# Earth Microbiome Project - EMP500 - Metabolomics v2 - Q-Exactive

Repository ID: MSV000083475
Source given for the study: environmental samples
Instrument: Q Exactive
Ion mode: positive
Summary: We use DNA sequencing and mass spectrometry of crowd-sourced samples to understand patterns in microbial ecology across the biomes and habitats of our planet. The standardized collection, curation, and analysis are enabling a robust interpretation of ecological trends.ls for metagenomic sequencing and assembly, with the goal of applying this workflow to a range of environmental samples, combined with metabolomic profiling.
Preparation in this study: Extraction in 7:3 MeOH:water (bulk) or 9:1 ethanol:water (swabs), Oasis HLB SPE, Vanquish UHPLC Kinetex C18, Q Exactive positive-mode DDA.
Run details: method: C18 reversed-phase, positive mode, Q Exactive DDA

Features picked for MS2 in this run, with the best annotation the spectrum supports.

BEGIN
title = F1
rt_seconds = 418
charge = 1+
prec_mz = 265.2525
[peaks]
{265.252, 1000} precursor,
{247.242, 554} C18H31+,
{177.164, 133} C13H21+,
{163.148, 213} C12H19+,
{149.132, 325} C11H17+,
{135.117, 434} C10H15+,
{123.117, 211} C9H15+,
{121.101, 426},
{111.117, 260} C8H15+,
{109.101, 484} C8H13+,
{107.085, 272} C8H11+,
{97.101, 660} C7H13+,
{97.065, 128} C6H9O+,
{95.085, 738} C7H11+,
{93.070, 232} C7H9+,
{83.086, 666} C6H11+,
{81.070, 614} C6H9+,
{71.086, 178} C5H11+,
{69.070, 748} C5H9+,
{67.055, 323} C5H7+,
{57.070, 271} C4H9+,
{55.055, 300} C4H7+
END
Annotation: The ion is C18H33O+. Class: Fatty Acyls.

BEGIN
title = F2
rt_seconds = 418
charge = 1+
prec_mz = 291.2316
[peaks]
{291.232, 1000} precursor,
{259.205, 165},
{245.106, 145},
{227.096, 291},
{163.148, 256} C12H19+,
{161.132, 136} C12H17+,
{149.133, 642} C11H17+,
{147.117, 219} C11H15+,
{135.117, 684} C10H15+,
{133.101, 281} C10H13+,
{121.101, 711},
{119.086, 242} C9H11+,
{109.101, 202} C8H13+,
{107.085, 712} C8H11+,
{105.070, 151} C8H9+,
{95.086, 386} C7H11+,
{93.070, 796} C7H9+,
{91.054, 144} C7H7+,
{81.070, 481} C6H9+,
{79.054, 421} C6H7+,
{69.070, 226} C5H9+,
{67.055, 241} C5H7+
END
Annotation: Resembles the [M+H-H2O]+ spectrum of FA 18:3;O (m/z 277.2162); the precursor differs by +CH2. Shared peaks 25, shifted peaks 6. Ion formula C19H31O2+. Likely change: one more CH2 (methylated form or homolog). Treat the relationship as a lead only.

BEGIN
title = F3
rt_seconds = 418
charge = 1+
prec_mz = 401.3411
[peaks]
{401.344, 167} precursor,
{383.331, 1000} C27H43O+,
{365.319, 188} C27H41+,
{211.149, 81},
{163.112, 90} C11H15O+,
{157.101, 109} C12H13+,
{147.117, 70} C11H15+,
{133.101, 128} C10H13+,
{119.085, 67} C9H11+,
{109.101, 149} C8H13+,
{107.086, 63} C8H11+,
{97.065, 46} C6H9O+,
{95.085, 128} C7H11+,
{81.070, 106} C6H9+
END
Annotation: The ion is C27H45O2+. Class: Steroids and steroid derivatives.

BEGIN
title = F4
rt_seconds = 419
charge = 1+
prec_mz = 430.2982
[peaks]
{366.300, 1000} C22H40NO3+,
{345.239, 118},
{320.294, 130} C21H38NO+,
{209.916, 58},
{190.778, 49},
{166.053, 985} C5H12NO3S+,
{150.058, 103} C5H12NO2S+,
{149.027, 206} C5H9O3S+,
{117.855, 46},
{104.053, 50} C4H10NS+,
{102.055, 55} C4H8NO2+,
{75.027, 265} C3H7S+,
{74.024, 510} C2H4NO2+,
{56.050, 370} C3H6N+
END
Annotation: C23H44NO4S+; most likely C23H43NO4S as [M+H]+. No structure assigned. Class: Carboxylic acids and derivatives.

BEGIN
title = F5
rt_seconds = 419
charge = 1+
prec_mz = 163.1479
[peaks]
{163.148, 1000} precursor,
{135.117, 136} C10H15+,
{121.101, 453},
{109.101, 16},
{107.085, 675} C8H11+,
{105.070, 14},
{97.101, 14},
{95.085, 286} C7H11+,
{95.049, 10},
{93.070, 378} C7H9+,
{91.054, 29} C7H7+,
{83.086, 87} C6H11+,
{81.070, 343} C6H9+,
{79.054, 167} C6H7+,
{69.070, 106} C5H9+,
{67.055, 73} C5H7+,
{57.070, 14},
{55.055, 45} C4H7+
END
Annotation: The ion is C12H19+. Possibly formed in the source.

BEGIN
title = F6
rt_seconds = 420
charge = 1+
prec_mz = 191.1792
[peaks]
{191.179, 1000} precursor,
{163.148, 40} C12H19+,
{149.132, 295} C11H17+,
{135.117, 673} C10H15+,
{123.117, 87} C9H15+,
{121.101, 623},
{111.117, 18},
{109.101, 292} C8H13+,
{107.085, 421} C8H11+,
{105.070, 13},
{97.101, 61} C7H13+,
{95.085, 346} C7H11+,
{93.070, 387} C7H9+,
{91.054, 23},
{83.086, 82} C6H11+,
{81.070, 228} C6H9+,
{79.054, 170} C6H7+,
{71.086, 25},
{69.070, 102} C5H9+,
{67.054, 136} C5H7+,
{57.070, 30} C4H9+,
{55.055, 67} C4H7+
END
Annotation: The ion is C14H23+.

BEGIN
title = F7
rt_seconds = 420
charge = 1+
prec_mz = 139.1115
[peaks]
{139.112, 1000} precursor,
{121.101, 415},
{111.117, 59} C8H15+,
{105.070, 15},
{97.101, 123} C7H13+,
{97.065, 307} C6H9O+,
{95.085, 530} C7H11+,
{93.070, 509} C7H9+,
{91.054, 20},
{83.086, 112} C6H11+,
{83.049, 327} C5H7O+,
{81.070, 455} C6H9+,
{79.054, 183} C6H7+,
{74.097, 42},
{71.049, 14},
{69.070, 695} C5H9+,
{69.034, 59} C4H5O+,
{67.055, 173} C5H7+,
{57.070, 24},
{57.034, 44} C3H5O+,
{55.055, 306} C4H7+,
{55.018, 62} C3H3O+
END
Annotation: The ion is C9H15O+.

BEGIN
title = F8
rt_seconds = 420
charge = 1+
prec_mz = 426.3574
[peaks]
{426.357, 354} precursor,
{367.283, 17},
{265.252, 13},
{144.102, 25},
{135.117, 11},
{95.085, 15},
{85.028, 1000} C4H5O2+,
{83.086, 19},
{81.070, 14},
{71.086, 10},
{69.070, 16},
{60.081, 126} C3H10N+,
{57.070, 15},
{57.034, 14}
END
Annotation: The ion is C25H48NO4+. Class: Fatty Acyls.

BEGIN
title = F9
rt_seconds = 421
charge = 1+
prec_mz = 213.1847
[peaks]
{195.174, 309} C13H23O+,
{177.164, 944} C13H21+,
{139.112, 246} C9H15O+,
{135.117, 485} C10H15+,
{125.096, 250} C8H13O+,
{121.101, 752},
{111.117, 253} C8H15+,
{111.080, 251} C7H11O+,
{109.101, 253} C8H13+,
{107.085, 475} C8H11+,
{97.101, 840} C7H13+,
{97.065, 355} C6H9O+,
{95.085, 713} C7H11+,
{93.070, 361} C7H9+,
{85.101, 197} C6H13+,
{83.086, 826} C6H11+,
{81.070, 601} C6H9+,
{71.086, 341} C5H11+,
{69.070, 1000} C5H9+,
{67.054, 174} C5H7+,
{57.070, 518} C4H9+,
{55.055, 463} C4H7+
END
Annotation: The ion is C13H25O2+.
Candidates, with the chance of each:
  13-Hydroxytridecanoic acid, O=C(O)CCCCCCCCCCCCO as [M+H-H2O]+, p=0.04
  delta-Tridecalactone, CCCCCCCCC1CCCC(=O)O1 as [M+H]+, p=0.04
  8-hydroxytridecanoic acid, CCCCCC(O)CCCCCCC(=O)O as [M+H-H2O]+, p=0.03
  something else, p=0.89

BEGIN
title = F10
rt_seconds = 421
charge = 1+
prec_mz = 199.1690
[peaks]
{181.159, 244} C12H21O+,
{163.148, 736} C12H19+,
{135.117, 114} C10H15+,
{125.096, 169} C8H13O+,
{123.117, 89} C9H15+,
{121.101, 294},
{111.117, 86} C8H15+,
{111.080, 177} C7H11O+,
{109.101, 110} C8H13+,
{107.085, 455} C8H11+,
{97.101, 677} C7H13+,
{97.065, 230} C6H9O+,
{95.085, 279} C7H11+,
{93.070, 212} C7H9+,
{85.101, 101} C6H13+,
{83.086, 976} C6H11+,
{81.070, 382} C6H9+,
{71.086, 199} C5H11+,
{69.070, 1000} C5H9+,
{67.055, 122} C5H7+,
{57.070, 356} C4H9+,
{55.055, 602} C4H7+
END
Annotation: The ion is C12H23O2+.
Candidates, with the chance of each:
  5-Dodecanolide, CCCCCCCC1CCCC(=O)O1 as [M+H]+, p=0.30
  3-hydroxylauric acid, CCCCCCCCCC(O)CC(=O)O as [M+H-H2O]+, p=0.03
  something else, p=0.67

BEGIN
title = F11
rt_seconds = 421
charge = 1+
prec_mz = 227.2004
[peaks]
{209.190, 342} C14H25O+,
{191.179, 688} C14H23+,
{149.132, 326} C11H17+,
{139.112, 251} C9H15O+,
{135.117, 649},
{125.096, 210} C8H13O+,
{121.101, 489},
{111.117, 263} C8H15+,
{111.080, 221} C7H11O+,
{109.101, 468} C8H13+,
{107.085, 378} C8H11+,
{97.101, 601} C7H13+,
{97.065, 327} C6H9O+,
{95.085, 546} C7H11+,
{93.070, 346} C7H9+,
{85.101, 245} C6H13+,
{83.086, 672} C6H11+,
{81.070, 514} C6H9+,
{71.086, 334} C5H11+,
{69.070, 1000} C5H9+,
{57.070, 560} C4H9+,
{55.055, 335} C4H7+
END
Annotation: The ion is C14H27O2+.

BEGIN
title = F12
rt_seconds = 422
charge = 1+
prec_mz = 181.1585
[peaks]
{181.159, 1000} precursor,
{163.148, 873} C12H19+,
{135.117, 115} C10H15+,
{125.096, 125} C8H13O+,
{123.117, 125} C9H15+,
{121.101, 316},
{111.080, 171} C7H11O+,
{109.101, 194} C8H13+,
{107.085, 431} C8H11+,
{97.101, 389} C7H13+,
{97.065, 205} C6H9O+,
{95.085, 348} C7H11+,
{93.070, 259} C7H9+,
{85.065, 102} C5H9O+,
{83.086, 616} C6H11+,
{83.049, 125} C5H7O+,
{81.070, 434} C6H9+,
{79.054, 87} C6H7+,
{71.049, 128} C4H7O+,
{69.070, 443} C5H9+,
{67.055, 163} C5H7+,
{55.055, 359} C4H7+
END
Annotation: The ion is C12H21O+.

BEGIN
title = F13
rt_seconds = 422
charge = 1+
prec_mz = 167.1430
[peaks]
{167.143, 1000} precursor,
{149.132, 823} C11H17+,
{123.117, 87} C9H15+,
{121.101, 217},
{111.080, 190} C7H11O+,
{109.101, 203} C8H13+,
{107.085, 331} C8H11+,
{97.101, 110} C7H13+,
{97.065, 233} C6H9O+,
{95.085, 246} C7H11+,
{93.070, 308} C7H9+,
{84.960, 366},
{83.086, 457} C6H11+,
{83.049, 131} C5H7O+,
{81.070, 253} C6H9+,
{79.054, 90} C6H7+,
{71.049, 85} C4H7O+,
{69.070, 536} C5H9+,
{69.034, 74} C4H5O+,
{67.055, 123} C5H7+,
{57.034, 91} C3H5O+,
{55.055, 256} C4H7+
END
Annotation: The ion is C11H19O+.

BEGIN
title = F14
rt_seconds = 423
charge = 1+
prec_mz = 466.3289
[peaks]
{466.329, 221} precursor,
{448.319, 186} C23H47NO5P+,
{392.293, 58} C20H43NO4P+,
{312.326, 484} C20H42NO+,
{295.318, 13},
{294.315, 1000} C20H40N+,
{155.010, 62} C3H8O5P+,
{142.026, 19},
{98.984, 18},
{98.096, 18},
{97.101, 21},
{95.085, 18},
{84.081, 103} C5H10N+,
{83.086, 22},
{81.070, 18},
{71.086, 15},
{70.065, 13},
{69.070, 23},
{62.060, 14},
{58.066, 21},
{57.070, 17},
{55.055, 15}
END
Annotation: C23H49NO6P+; most likely C23H48NO6P as [M+H]+. No structure assigned. Class: Glycerophospholipids.

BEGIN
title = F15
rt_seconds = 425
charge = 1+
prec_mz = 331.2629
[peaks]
{331.263, 1000} precursor,
{313.252, 61} C22H33O+,
{261.186, 65},
{189.164, 121} C14H21+,
{175.148, 84} C13H19+,
{173.132, 88} C13H17+,
{161.133, 78} C12H17+,
{149.116, 56},
{147.116, 73} C11H15+,
{145.101, 132} C11H13+,
{133.101, 243} C10H13+,
{131.086, 198} C10H11+,
{121.101, 122},
{119.085, 281} C9H11+,
{117.070, 89} C9H9+,
{107.085, 84} C8H11+,
{105.070, 205} C8H9+,
{95.085, 184} C7H11+,
{93.070, 119} C7H9+,
{91.054, 166} C7H7+,
{81.070, 281} C6H9+,
{67.055, 183} C5H7+
END
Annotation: The ion is C22H35O2+.

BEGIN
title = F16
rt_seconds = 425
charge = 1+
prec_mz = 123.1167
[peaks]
{123.117, 184} precursor,
{118.035, 16},
{117.958, 12},
{113.964, 27},
{108.958, 25},
{100.024, 31},
{99.948, 22},
{95.086, 49} C7H11+,
{90.948, 116},
{88.023, 270},
{81.070, 1000} C6H9+,
{79.054, 87} C6H7+,
{79.018, 480},
{72.937, 232},
{70.013, 91},
{69.070, 17},
{67.055, 605} C5H7+,
{65.039, 15},
{57.070, 21},
{56.965, 177},
{55.935, 26},
{55.055, 31}
END
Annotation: The ion is C9H15+.

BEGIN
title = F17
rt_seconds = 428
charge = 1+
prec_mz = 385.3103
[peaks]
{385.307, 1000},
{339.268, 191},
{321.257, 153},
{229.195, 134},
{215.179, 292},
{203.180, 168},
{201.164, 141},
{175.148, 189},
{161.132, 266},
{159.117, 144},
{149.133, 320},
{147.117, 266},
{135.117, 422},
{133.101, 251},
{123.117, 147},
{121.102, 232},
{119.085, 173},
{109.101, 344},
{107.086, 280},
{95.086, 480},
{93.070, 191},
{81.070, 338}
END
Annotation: Not annotated.

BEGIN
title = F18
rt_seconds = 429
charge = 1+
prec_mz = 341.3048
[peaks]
{341.305, 1000} precursor,
{285.279, 31} C18H37O2+,
{267.269, 35} C18H35O+,
{137.132, 31} C10H17+,
{123.117, 42} C9H15+,
{121.101, 20},
{111.117, 35} C8H15+,
{109.101, 129} C8H13+,
{107.086, 20} C8H11+,
{103.076, 21} C5H11O2+,
{97.101, 131} C7H13+,
{97.096, 24},
{95.086, 281} C7H11+,
{85.101, 212} C6H13+,
{83.086, 129} C6H11+,
{81.070, 203} C6H9+,
{71.086, 347} C5H11+,
{69.070, 104} C5H9+,
{67.055, 110} C5H7+,
{57.070, 449} C4H9+,
{57.034, 98} C3H5O+,
{55.055, 38} C4H7+
END
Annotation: The ion is C21H41O3+. Class: Glycerolipids.

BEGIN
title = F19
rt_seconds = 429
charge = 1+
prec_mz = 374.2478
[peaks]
{374.247, 312} precursor,
{289.195, 155} C22H25+,
{271.226, 42},
{198.903, 37},
{183.116, 45} C14H15+,
{171.117, 41} C13H15+,
{159.117, 180} C12H15+,
{157.101, 163} C12H13+,
{157.033, 47},
{145.101, 420} C11H13+,
{143.085, 327} C11H11+,
{131.085, 91} C10H11+,
{129.070, 101} C10H9+,
{119.085, 139} C9H11+,
{117.070, 186} C9H9+,
{98.060, 37},
{86.060, 1000} C4H8NO+,
{84.045, 50} C4H6NO+
END
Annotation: The ion is C26H32NO+.

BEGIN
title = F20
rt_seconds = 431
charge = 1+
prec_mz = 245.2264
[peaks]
{245.226, 1000} precursor,
{189.164, 102} C14H21+,
{175.148, 167} C13H19+,
{163.148, 120} C12H19+,
{161.132, 245} C12H17+,
{149.132, 94} C11H17+,
{147.117, 274} C11H15+,
{135.117, 100} C10H15+,
{133.101, 490} C10H13+,
{121.101, 178},
{119.085, 353} C9H11+,
{109.101, 102} C8H13+,
{107.085, 107} C8H11+,
{105.070, 220} C8H9+,
{95.085, 195} C7H11+,
{93.070, 127} C7H9+,
{91.054, 289} C7H7+,
{81.070, 180} C6H9+,
{79.054, 99} C6H7+,
{69.070, 70} C5H9+,
{67.054, 128} C5H7+,
{57.070, 95} C4H9+
END
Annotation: The ion is C18H29+.

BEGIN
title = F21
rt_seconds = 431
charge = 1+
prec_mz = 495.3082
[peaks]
{477.294, 72},
{341.305, 1000} C21H41O3+,
{229.047, 29},
{211.036, 26},
{173.021, 24},
{155.010, 574} C3H8O5P+,
{137.132, 20},
{137.000, 50} C3H6O4P+,
{123.117, 38},
{111.117, 37},
{109.101, 82} C8H13+,
{98.984, 187} H4O4P+,
{97.101, 63} C7H13+,
{95.085, 129} C7H11+,
{85.101, 127} C6H13+,
{83.086, 63} C6H11+,
{81.070, 100} C6H9+,
{71.086, 178} C5H11+,
{69.070, 55} C5H9+,
{67.054, 53} C5H7+,
{57.070, 224} C4H9+,
{57.034, 52} C3H5O+
END
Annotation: The ion is C24H48O8P+. Class: Glycerophospholipids.

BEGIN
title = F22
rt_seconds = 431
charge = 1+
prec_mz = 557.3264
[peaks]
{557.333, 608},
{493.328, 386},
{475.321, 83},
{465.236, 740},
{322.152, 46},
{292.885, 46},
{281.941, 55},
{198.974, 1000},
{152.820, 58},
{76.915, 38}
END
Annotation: No confident match or formula.

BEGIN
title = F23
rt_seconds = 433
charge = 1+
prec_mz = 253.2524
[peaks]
{253.252, 275} precursor,
{235.242, 95} C17H31+,
{169.158, 51} C11H21O+,
{151.148, 28},
{141.127, 711} C9H17O+,
{137.132, 59} C10H17+,
{125.133, 21},
{123.117, 395} C9H15+,
{111.117, 69} C8H15+,
{109.101, 299} C8H13+,
{97.101, 189} C7H13+,
{95.085, 325} C7H11+,
{85.065, 34},
{83.086, 150} C6H11+,
{81.070, 682} C6H9+,
{73.065, 88} C4H9O+,
{71.086, 1000} C5H11+,
{71.049, 27},
{69.070, 156} C5H9+,
{67.055, 311} C5H7+,
{57.070, 939} C4H9+,
{55.055, 117} C4H7+
END
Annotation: The ion is C17H33O+. Class: Fatty Acyls.

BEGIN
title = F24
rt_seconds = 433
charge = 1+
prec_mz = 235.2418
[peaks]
{235.242, 359} precursor,
{193.194, 14},
{179.180, 33},
{165.164, 31},
{151.148, 54} C11H19+,
{137.132, 136} C10H17+,
{123.117, 457} C9H15+,
{111.117, 28},
{109.101, 845} C8H13+,
{97.101, 94} C7H13+,
{95.085, 1000} C7H11+,
{93.070, 17},
{85.101, 11},
{83.086, 136} C6H11+,
{81.070, 928} C6H9+,
{79.054, 29},
{71.086, 33},
{69.070, 132} C5H9+,
{67.055, 586} C5H7+,
{57.070, 48} C4H9+,
{55.055, 77} C4H7+
END
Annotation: The ion is C17H31+.
Candidates, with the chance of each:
  heptadeca-8,10-dien-7-ol, CCCCCCC=CC=CC(O)CCCCCC as [M+H-H2O]+, p=0.10
  heptadeca-9,11-dien-8-ol, CCCCCC=CC=CC(O)CCCCCCC as [M+H-H2O]+, p=0.10
  heptadeca-7,9-dien-6-ol, CCCCCCCC=CC=CC(O)CCCCC as [M+H-H2O]+, p=0.10
  3Z,6Z,9Z-Heptadecatriene, CCC=CCC=CCC=CCCCCCCC as [M+H]+, p=0.08
  something else, p=0.62

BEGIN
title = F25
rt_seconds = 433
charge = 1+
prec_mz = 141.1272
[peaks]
{123.080, 17},
{95.085, 99} C7H11+,
{81.070, 298} C6H9+,
{79.054, 31},
{71.086, 534} C5H11+,
{67.055, 120} C5H7+,
{57.070, 1000} C4H9+,
{55.055, 47} C4H7+,
{53.003, 19}
END
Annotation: The ion is C9H17O+.
